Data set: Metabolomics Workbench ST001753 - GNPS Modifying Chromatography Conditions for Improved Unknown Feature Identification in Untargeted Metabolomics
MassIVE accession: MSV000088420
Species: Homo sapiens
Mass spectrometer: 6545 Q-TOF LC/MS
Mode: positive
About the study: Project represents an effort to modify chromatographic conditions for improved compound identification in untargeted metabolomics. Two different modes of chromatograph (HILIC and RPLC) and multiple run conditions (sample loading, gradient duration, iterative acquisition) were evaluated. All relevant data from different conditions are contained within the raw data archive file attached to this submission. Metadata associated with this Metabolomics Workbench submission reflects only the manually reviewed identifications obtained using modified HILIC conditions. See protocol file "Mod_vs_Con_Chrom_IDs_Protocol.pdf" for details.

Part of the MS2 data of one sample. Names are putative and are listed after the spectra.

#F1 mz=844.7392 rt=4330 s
71.0841 6 C5H11+
121.1007 9 C9H13+
123.1151 14
163.1464 4
211.2045 5 C14H27O+
226.9475 10
261.2228 6 C18H29O+
263.2312 13
285.2411 4 C17H33O3+
506.8796 8
545.4473 7
547.4720 100 C35H63O4+
548.4795 10
571.4631 5
573.4789 6
574.4836 7 C36H64NO4+
575.5074 7 C37H67O4+
587.4582 4
599.2379 6
599.4987 53 C39H67O4+
600.5063 19
810.7032 5
827.7111 15 C53H95O6+ (loss of NH3)
828.7170 11
844.7347 41 precursor
#F2 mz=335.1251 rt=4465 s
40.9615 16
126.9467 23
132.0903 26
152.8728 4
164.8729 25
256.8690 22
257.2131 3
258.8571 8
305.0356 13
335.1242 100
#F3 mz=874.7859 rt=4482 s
57.0691 7 C4H9+
67.0545 5 C5H7+
200.9444 6
263.2355 15 C18H31O+
313.2764 8
319.2612 9 C21H35O2+
527.4827 5 C36H63O2+
573.4852 5 C37H65O4+
575.5021 89 C37H67O4+
576.5048 10
577.5197 92 C37H69O4+
578.5161 10 C36H68NO4+
601.5176 100 C39H69O4+
602.5220 24
603.3560 5
679.4110 7
806.5584 4
807.5807 5
840.7666 5
857.7512 14 C55H101O6+ (loss of NH3)
874.7845 78 precursor
#F4 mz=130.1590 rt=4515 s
41.0387 31 C3H5+ (loss of C5H15N)
43.0542 11 C3H7+ (loss of C5H13N)
44.0511 11
46.0671 6
52.9397 8
53.9481 37
56.9425 18
57.0700 100 C4H9+ (loss of C4H11N)
59.9302 31
60.9370 9
65.9414 4
67.9347 4
68.9442 8
71.9288 5
72.9375 14
73.9380 9
74.0973 45 C4H12N+ (loss of C4H8)
83.9292 8
83.9492 4
84.0793 9
85.9628 9
86.0960 18 C5H12N+ (loss of C3H8)
93.0547 8
96.9379 8
97.9311 7
97.9663 6
100.9556 28
130.1584 7 precursor
#F5 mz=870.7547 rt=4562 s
95.0831 11
113.0957 9 C7H13O+
123.1158 12 C9H15+
133.0983 13
135.1130 6
261.2190 25 C18H29O+
313.2737 18 C19H37O3+
336.9280 15
443.2983 6
462.8783 7
505.4299 13
547.4706 9 C35H63O4+
571.4696 7 C37H63O4+
573.4857 73 C37H65O4+
574.4888 15
575.4988 100 C37H67O4+
576.5036 21
597.4888 66 C39H65O4+
598.4894 30
599.5056 7 C39H67O4+
601.5155 10 C39H69O4+
737.1349 9
756.3505 8
768.4144 11
802.5139 7
853.7266 63 C55H97O6+ (loss of NH3)
854.7319 11
870.7500 86 precursor
#F6 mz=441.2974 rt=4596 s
71.0851 2 C5H11+
90.9767 1
132.0996 1
158.9630 1
171.0027 2
225.1689 1
226.9495 1
276.0337 1
277.1031 1
305.9095 1
315.1543 11 C17H24NaO4+
316.1573 1
323.8992 1
367.8037 3
373.1895 1
393.0101 1
441.2962 100 precursor
#F7 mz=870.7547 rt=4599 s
93.0690 23 C7H9+
95.0867 27 C7H11+
105.0705 15 C8H9+
199.1294 11
226.9479 7
263.2297 11
313.2721 17 C19H37O3+
523.4603 10
573.4871 43 C37H65O4+
574.4891 25
575.4995 86 C37H67O4+
576.4999 32
577.5159 7 C37H69O4+
589.4679 8
597.4845 62 C39H65O4+
598.4892 10
598.7819 7
598.8502 8
599.4991 10 C39H67O4+
601.3538 9
612.3293 15
614.7949 9
734.8124 11
802.5425 7
835.6915 7
853.7259 52 C55H97O6+ (loss of NH3)
854.7164 23 C54H96NO6+ (loss of CH4)
870.7514 100 precursor
#F8 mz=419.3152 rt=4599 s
57.0705 69 C4H9+
64.9764 8
69.0698 4
71.0862 100 C5H11+
85.1017 38 C6H13+
100.1144 6
121.0275 7 C7H5O2+
149.0228 76 C8H5O3+
201.0973 8
266.9901 7
279.8048 5
280.8048 4
#F9 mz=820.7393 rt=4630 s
285.2373 6
303.7876 10
401.2067 5
519.3170 4
521.4532 9 C33H61O4+
523.4690 100 C33H63O4+
524.4790 8
547.4712 84 C35H63O4+
548.4677 4 C34H62NO4+
549.4877 8 C35H65O4+
575.5023 68 C37H67O4+
576.5038 13
577.5272 7
603.5379 6 C39H71O4+
820.7299 21 precursor
#F10 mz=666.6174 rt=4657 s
57.0692 6 C4H9+
105.0701 6 C8H9+
119.0842 4 C9H11+
121.1004 10 C9H13+
161.1357 8
175.1490 6 C13H19+
233.2265 4 C17H29+
241.1970 9
369.3485 100 C27H45+
370.3514 19
630.8161 5
#F11 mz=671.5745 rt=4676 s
81.0711 1 C6H9+
303.2292 11
369.3498 1
671.5724 100 precursor
#F12 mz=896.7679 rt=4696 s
95.0854 8 C7H11+
109.1010 7 C8H13+
121.0993 6
123.1146 9
175.1440 6
245.2233 7
263.2366 8 C18H31O+
264.2345 5
265.2505 6 C18H33O+
283.2190 5
597.4866 17 C39H65O4+
599.5023 100 C39H67O4+
600.5027 20
601.5131 17
624.8516 8
861.7184 6
861.7405 6
878.9155 4
879.7404 35 C57H99O6+ (loss of NH3)
880.7501 14
896.7657 55 precursor

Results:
F1 (844.7392): Level 3: TG 50:4 | C53H94O6 | [M+NH4]+. Only the total of carbons and double bonds is known.
F2 (335.1251): Unassigned.
F3 (874.7859): Level 3: TG 52:3 | C55H100O6 | [M+NH4]+.
F4 (130.1590): Composition C8H20N+; not identified further. Likely class: Organonitrogen compounds.
F5 (870.7547): Level 3: TG 52:5 | C55H96O6 | [M+NH4]+.
F6 (441.2974): Composition C26H42NaO4+; not identified further. Likely class: Benzene and substituted derivatives.
Structure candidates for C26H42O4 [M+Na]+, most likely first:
Diisononyl phthalate, CC(C)CCCCCCOC(=O)c1ccccc1C(=O)OCCCCCCC(C)C (0.23)
Bis(3,5,5-trimethylhexyl) phthalate, CC(CCOC(=O)c1ccccc1C(=O)OCCC(C)CC(C)(C)C)CC(C)(C)C (0.08)
bis(2-ethylheptyl) benzene-1,2-dicarboxylate, CCCCCC(CC)COC(=O)c1ccccc1C(=O)OCC(CC)CCCCC (0.05)
CCCCCCCCCOC(=O)c1ccccc1C(=O)OCC(C)CCC(C)CC (0.04)
bis(2,5-dimethylheptyl) benzene-1,2-dicarboxylate, CCC(C)CCC(C)COC(=O)c1ccccc1C(=O)OCC(C)CCC(C)CC (0.04)
none of these (0.56)
F7 (870.7547): Composition C55H100NO6+; not identified further. Likely class: Glycerolipids.
F8 (419.3152): [M+H]+, C26H42O4, CC(C)CCCCCCOC(=O)c1ccccc1C(=O)OCCCCCCC(C)C, Diisononyl phthalate [level 2] Ambiguous: Maxacalcitol (C=C1C(=CC=C2CCCC3(C)C2CCC3C(C)OCCC(C)(C)O)CC(O)CC1O) fits too. (Benzene and substituted derivatives)
F9 (820.7393): Lipid: TG 48:2 (C51H94O6, [M+NH4]+). Sum composition; the individual chains are not resolved.
F10 (666.6174): [M+NH4]+ of CE 18:2, C45H76O2 (rule-based lipid annotation). The chain is known only by its carbons and double bonds.
F11 (671.5745): Lipid CE 18:2 (C45H76O2, [M+Na]+); chains and positions are not fixed.
F12 (896.7679): Composition C57H102NO6+; not identified further. Likely class: Glycerolipids.
